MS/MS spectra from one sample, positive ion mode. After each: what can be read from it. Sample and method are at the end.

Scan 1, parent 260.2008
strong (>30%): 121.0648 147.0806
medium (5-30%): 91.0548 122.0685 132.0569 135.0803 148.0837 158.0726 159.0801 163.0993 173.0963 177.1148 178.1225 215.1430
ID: Composition C17H26NO+; not identified further. Likely class: Phenol ethers. (p = 0.99). Eluted at 4.2 min.

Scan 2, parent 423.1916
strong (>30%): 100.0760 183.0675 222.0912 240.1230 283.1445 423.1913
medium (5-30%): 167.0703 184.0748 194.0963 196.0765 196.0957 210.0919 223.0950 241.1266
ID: Fragment formulas: 240.1230 C12H18NO4+, 222.0912 C15H12NO+. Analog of Carvedilol (COc1ccccc1OCCNCC(O)COc1cccc2[nH]c3ccccc3c12); mass difference +15.9949, +O. So [M+H]+ of C24H26N2O5. The link is tentative. Eluted at 4.5 min.

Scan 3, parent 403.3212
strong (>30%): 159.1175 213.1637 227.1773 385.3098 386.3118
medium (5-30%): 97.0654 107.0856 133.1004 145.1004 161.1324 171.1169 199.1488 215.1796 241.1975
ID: Main product ions: 385.3098 C26H41O2+, 213.1637 C16H21+, 199.1488 C15H19+, 159.1175 C12H15+, 145.1004 C11H13+, 107.0856 C8H11+. Composition C26H43O3+; not identified further. Likely class: Steroids and steroid derivatives. (p = 1.00). Eluted at 5.6 min.

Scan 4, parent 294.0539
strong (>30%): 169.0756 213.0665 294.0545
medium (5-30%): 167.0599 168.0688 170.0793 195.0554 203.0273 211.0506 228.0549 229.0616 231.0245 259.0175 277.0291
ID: Composition C12H12N3O4S+; not identified further. Likely class: Pyridines and derivatives. (p = 0.98). Eluted at 3.6 min.

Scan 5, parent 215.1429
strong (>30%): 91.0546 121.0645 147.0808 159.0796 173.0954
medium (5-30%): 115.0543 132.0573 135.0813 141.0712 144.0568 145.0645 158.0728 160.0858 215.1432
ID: Main product ions: 173.0954 C12H13O+, 159.0796 C11H11O+, 147.0808 C10H11O+, 135.0813 C9H11O+, 121.0645 C8H9O+, 91.0546 C7H7+. Composition C15H19O+; not identified further. (p = 1.00). Eluted at 4.2 min.

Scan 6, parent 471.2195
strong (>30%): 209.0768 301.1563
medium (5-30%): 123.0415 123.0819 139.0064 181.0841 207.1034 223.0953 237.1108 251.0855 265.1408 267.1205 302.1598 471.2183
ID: Peaks explained: 301.1563 C14H22FN2O4+, 265.1408 C11H17N6O2+. C20H32FN6O4S+ fits the precursor and fragments; [M+H]+ of C20H31FN6O4S. Structure not assigned. Eluted at 5.1 min.

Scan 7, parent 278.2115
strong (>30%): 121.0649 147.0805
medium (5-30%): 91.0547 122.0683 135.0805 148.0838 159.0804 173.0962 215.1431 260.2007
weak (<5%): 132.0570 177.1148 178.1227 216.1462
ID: Peaks explained: 260.2007 C17H26NO+, 215.1431 C15H19O+, 147.0805 C10H11O+, 121.0649 C8H9O+. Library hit: Venlafaxine; C17H27NO2; [M+H]+; COc1ccc(C(CN(C)C)C2(O)CCCCC2)cc1. Compound class: Phenol ethers. Eluted at 4.1 min.

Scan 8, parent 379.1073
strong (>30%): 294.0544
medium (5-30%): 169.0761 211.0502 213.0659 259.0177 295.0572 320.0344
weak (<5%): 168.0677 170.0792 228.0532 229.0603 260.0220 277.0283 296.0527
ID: Main product ions: 320.0344 C13H10N3O5S+, 294.0544 C12H12N3O4S+. Putatively Torasemidecarboxylic acid (C16H18N4O5S, [M+H]+): O=S(=O)(NC(=O)NC(C)C)c1cnccc1Nc1cccc(C(=O)O)c1. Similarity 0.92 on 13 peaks. Eluted at 3.6 min.

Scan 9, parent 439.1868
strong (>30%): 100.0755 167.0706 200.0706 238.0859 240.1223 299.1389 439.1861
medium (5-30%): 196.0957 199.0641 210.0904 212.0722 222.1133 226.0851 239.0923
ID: Fragments: 299.1389 C17H19N2O3+, 240.1223 C12H18NO4+, 238.0859 C15H12NO2+, 100.0755 C5H10NO+. Likely formula C24H26N2O6 ([M+H]+, ion C24H27N2O6+). Likely class: Indoles and derivatives. (p = 0.95). Eluted at 4.0 min.

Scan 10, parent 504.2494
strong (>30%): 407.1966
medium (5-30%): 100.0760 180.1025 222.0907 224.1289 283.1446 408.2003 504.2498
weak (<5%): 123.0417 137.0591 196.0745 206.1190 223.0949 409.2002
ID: Peaks explained: 407.1966 C24H27N2O4+, 224.1289 C12H18NO3+, 222.0907 C15H12NO+. Likely formula C29H33N3O5 ([M+H]+, ion C29H34N3O5+). (p = 0.96). Eluted at 5.3 min.
Ranked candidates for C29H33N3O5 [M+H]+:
COc1ccccc1OCCNCC(COc1cccc2[nH]c3ccccc3c12)OC(=O)C1CCCN1 (in silico): 9%
COc1ccccc1OCCN(CC(O)COc1cccc2[nH]c3ccccc3c12)C(=O)C1CCCN1 (in silico): 8%
none of these: 83%

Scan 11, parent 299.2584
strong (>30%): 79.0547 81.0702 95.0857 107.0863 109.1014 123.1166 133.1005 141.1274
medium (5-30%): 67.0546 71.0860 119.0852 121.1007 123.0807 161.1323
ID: Peaks explained: 141.1274 C9H17O+, 81.0702 C6H9+. Composition C18H35O3+; not identified further. Likely class: Fatty Acyls. (p = 1.00). Eluted at 7.8 min.

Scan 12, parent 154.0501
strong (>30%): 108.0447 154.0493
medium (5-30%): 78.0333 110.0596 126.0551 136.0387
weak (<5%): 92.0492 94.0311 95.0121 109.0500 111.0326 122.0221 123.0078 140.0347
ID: Main product ions: 136.0387 C7H6NO2+, 126.0551 C6H8NO2+, 110.0596 C6H8NO+, 108.0447 C6H6NO+. Likely formula C7H7NO3 ([M+H]+, ion C7H8NO3+). Likely class: Pyridines and derivatives. (p = 0.98). Eluted at 0.6 min.
Ranked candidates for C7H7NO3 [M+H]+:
1-Methyl-6-oxo-1,6-dihydropyridine-3-carboxylic acid, Cn1cc(C(=O)O)ccc1=O: 18%
none of these: 82%

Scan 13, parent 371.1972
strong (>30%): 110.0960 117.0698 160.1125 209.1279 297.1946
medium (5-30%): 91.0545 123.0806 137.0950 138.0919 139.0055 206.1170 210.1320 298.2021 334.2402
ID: Assigned ions: 209.1279 C11H17N2O2+, 160.1125 C11H14N+, 117.0698 C9H9+. Composition C21H27N2O4+; not identified further. Likely class: Carboxylic acids and derivatives. (p = 1.00). Eluted at 5.1 min.

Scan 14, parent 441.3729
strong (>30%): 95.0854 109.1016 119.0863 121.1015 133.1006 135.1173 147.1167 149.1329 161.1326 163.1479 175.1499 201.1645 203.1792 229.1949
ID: Main product ions: 229.1949 C17H25+, 203.1792 C15H23+, 163.1479 C12H19+, 161.1326 C12H17+. Composition C30H49O2+; not identified further. Likely class: Prenol lipids. (p = 1.00). Eluted at 7.8 min.

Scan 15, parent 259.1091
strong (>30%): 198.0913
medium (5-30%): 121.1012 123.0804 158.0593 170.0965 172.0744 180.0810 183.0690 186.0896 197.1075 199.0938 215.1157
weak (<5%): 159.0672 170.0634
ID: Main product ions: 198.0913 C13H12NO+, 170.0965 C12H12N+, 158.0593 C10H8NO+. Likely formula C14H14N2O3 ([M+H]+, ion C14H15N2O3+). (p = 0.95). Eluted at 2.2 min.
Ranked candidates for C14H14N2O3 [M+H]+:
O=C(O)c1nc2ccccc2c(O)c1C1CCCN1: 10%
none of these: 90%

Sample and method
Organism listed for the study: Homo sapiens
MS platform: maXis
Run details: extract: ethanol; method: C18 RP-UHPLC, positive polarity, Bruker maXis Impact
Data set: CIAO C18-LC-MS/MS Positive Polarity
Keywords: fecal, plasma, food
Repository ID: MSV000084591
